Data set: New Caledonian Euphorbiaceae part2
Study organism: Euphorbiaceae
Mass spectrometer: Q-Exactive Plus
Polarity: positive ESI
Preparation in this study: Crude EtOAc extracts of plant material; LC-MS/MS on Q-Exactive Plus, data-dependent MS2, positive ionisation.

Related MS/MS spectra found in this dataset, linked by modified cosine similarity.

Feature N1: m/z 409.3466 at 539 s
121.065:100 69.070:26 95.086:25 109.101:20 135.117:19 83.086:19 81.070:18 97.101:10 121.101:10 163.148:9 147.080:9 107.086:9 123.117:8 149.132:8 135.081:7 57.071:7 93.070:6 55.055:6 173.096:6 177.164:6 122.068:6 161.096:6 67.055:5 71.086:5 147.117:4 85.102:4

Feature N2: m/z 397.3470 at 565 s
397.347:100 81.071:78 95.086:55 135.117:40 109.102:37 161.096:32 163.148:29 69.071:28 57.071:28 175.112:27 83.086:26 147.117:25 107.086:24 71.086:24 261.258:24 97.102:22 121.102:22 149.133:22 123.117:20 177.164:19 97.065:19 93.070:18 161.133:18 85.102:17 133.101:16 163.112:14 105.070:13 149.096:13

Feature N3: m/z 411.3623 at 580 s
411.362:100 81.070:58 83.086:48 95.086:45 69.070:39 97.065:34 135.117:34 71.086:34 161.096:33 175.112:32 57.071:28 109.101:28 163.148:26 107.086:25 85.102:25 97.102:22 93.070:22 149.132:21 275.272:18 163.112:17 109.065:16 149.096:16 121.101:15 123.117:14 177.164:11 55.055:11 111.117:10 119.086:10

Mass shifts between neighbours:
N3 = N2 +CH2 (14.015)
N1 = N2 +C (12.000)

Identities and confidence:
N2: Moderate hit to ergocalciferol, C(C=C1CC(O)CCC1=C)=C1CCCC2(C)C1CCC2C(C)C=CC(C)C(C)C; C28H44O as [M+H]+. The formula is firmer than the structure.
N3: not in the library; C29H46O as [M+H]+, related to N2 by +CH2. Suggests one more CH2 (methylated form or homolog).
N1: analog of N2 with +C: C29H44O as [M+H]+ (level 3).
